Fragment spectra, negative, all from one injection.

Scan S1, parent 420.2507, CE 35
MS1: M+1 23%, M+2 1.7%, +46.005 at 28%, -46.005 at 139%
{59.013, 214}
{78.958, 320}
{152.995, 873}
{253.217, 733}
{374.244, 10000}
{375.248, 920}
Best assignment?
Tentative composition C22H34N3O5-. It comes off at 1.3 min.
Peaks:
  m/z 374.244 C21H32N3O3-
  m/z 253.217 C16H29O2-

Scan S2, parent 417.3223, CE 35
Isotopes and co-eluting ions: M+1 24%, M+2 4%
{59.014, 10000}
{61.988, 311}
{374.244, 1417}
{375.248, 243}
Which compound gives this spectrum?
Ion formula C23H45O6-; adduct and structure open. It comes off at 1.2 min.
Peaks:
  m/z 59.014 C2H3O2-

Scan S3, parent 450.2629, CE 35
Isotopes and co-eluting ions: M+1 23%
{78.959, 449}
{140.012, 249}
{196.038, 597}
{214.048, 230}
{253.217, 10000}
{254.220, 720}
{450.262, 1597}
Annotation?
lysophosphatidylethanolamine; LPE 16:1; C21H42NO7P; [M-H]-. Double-bond position and branching are not determined. It comes off at 1.4 min.
Peaks:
  m/z 450.262 C21H41NO7P- (precursor)
  m/z 253.217 C16H29O2-
  m/z 196.038 C5H11NO5P-
  m/z 78.959 O3P-

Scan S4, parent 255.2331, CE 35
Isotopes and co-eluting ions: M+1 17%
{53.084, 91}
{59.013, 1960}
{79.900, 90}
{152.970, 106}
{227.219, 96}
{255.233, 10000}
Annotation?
Ion formula C16H31O2-; adduct and structure open. Possibly formed in the source. It comes off at 1.3 min.
Peaks:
  m/z 255.233 C16H31O2- (precursor)
  m/z 59.013 C2H3O2-

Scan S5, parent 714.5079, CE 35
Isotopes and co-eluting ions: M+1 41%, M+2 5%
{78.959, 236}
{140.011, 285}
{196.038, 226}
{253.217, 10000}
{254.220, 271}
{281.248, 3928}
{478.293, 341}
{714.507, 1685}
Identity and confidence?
Level 3: PE 16:1_18:1 | C39H74NO8P | [M-H]-. Chain lengths come from the fragments; sn-positions and double-bond positions are open. It comes off at 1.4 min.
Peaks:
  m/z 714.507 C39H73NO8P- (precursor)
  m/z 281.248 C18H33O2-
  m/z 253.217 C16H29O2-

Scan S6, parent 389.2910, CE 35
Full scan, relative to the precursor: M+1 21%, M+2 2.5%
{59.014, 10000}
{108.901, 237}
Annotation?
Ion formula C21H41O6-; adduct and structure open. It comes off at 1.4 min.
Peaks:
  m/z 59.014 C2H3O2-

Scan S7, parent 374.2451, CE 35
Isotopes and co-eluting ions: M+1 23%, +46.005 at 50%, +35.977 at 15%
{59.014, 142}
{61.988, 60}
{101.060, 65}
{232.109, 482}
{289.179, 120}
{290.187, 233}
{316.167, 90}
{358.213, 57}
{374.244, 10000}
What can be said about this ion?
Ion formula C21H32N3O3-; adduct and structure open. It comes off at 1.2 min.
Peaks:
  m/z 374.244 C21H32N3O3- (precursor)
  m/z 358.213 C20H28N3O3-
  m/z 290.187 C16H24N3O2-
  m/z 289.179 C18H25O3-
  m/z 232.109 C12H14N3O2-
  m/z 101.060 C5H9O2-
  m/z 59.014 C2H3O2-

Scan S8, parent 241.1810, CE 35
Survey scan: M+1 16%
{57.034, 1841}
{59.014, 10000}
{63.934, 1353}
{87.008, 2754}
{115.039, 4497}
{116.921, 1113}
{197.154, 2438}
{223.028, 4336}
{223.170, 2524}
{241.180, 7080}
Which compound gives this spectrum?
Ion formula C14H25O3-; adduct and structure open. It comes off at 1.3 min.
Peaks:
  m/z 241.180 C14H25O3- (precursor)
  m/z 223.170 C14H23O2-
  m/z 197.154 C12H21O2-
  m/z 115.039 C5H7O3-
  m/z 87.008 C3H3O3-
  m/z 59.014 C2H3O2-
  m/z 57.034 C3H5O-

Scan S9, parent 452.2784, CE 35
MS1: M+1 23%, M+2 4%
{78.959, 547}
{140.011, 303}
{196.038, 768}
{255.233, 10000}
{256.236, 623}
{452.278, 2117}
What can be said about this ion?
Fragments are those of a lysophosphatidylethanolamine. Mass fits LPE 16:0, C21H44NO7P, as [M-H]-. The spectrum gives chain length, not branching or attachment site. It comes off at 1.4 min.
Peaks:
  m/z 452.278 C21H43NO7P- (precursor)
  m/z 255.233 C16H31O2-
  m/z 196.038 C5H11NO5P-
  m/z 78.959 O3P-

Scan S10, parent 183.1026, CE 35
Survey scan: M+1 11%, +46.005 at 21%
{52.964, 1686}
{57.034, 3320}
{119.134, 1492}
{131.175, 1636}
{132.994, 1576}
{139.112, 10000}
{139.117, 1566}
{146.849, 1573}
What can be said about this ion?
Ion C10H15O3-, likely [M-H]- of C10H16O3; structure open. It comes off at 1.3 min.
Peaks:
  m/z 139.112 C9H15O-
  m/z 57.034 C3H5O-

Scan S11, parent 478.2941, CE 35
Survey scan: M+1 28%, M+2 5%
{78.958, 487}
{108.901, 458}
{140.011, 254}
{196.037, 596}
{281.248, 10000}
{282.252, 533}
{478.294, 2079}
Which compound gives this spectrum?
LPE 18:1, C23H46NO7P, [M-H]-; lysophosphatidylethanolamine by its class-specific fragments. Double-bond position and branching are not determined. It comes off at 1.4 min.
Peaks:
  m/z 478.294 C23H45NO7P- (precursor)
  m/z 281.248 C18H33O2-
  m/z 196.037 C5H11NO5P-
  m/z 78.958 O3P-

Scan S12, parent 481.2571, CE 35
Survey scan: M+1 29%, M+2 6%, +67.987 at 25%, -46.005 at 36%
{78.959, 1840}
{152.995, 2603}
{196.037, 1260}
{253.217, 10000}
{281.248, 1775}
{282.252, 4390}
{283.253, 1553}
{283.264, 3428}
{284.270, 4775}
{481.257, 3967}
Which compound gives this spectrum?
Level 3: LPG 16:1 | C22H43O9P | [M-H]-. Double-bond position and branching are not determined. It comes off at 1.3 min.
Peaks:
  m/z 481.257 C22H42O9P- (precursor)
  m/z 253.217 C16H29O2-
  m/z 196.037 C9H8O5-•
  m/z 152.995 C3H6O5P-
  m/z 78.959 O3P-

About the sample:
Source: Vibrio cholerae
Mass spectrometer: Thermo Fusion Orbitrap
Sample: method: hilic neg; strain: N16961 background; material: bacterial cells; factor: mutanat; sample source: Bacterial origin
Study: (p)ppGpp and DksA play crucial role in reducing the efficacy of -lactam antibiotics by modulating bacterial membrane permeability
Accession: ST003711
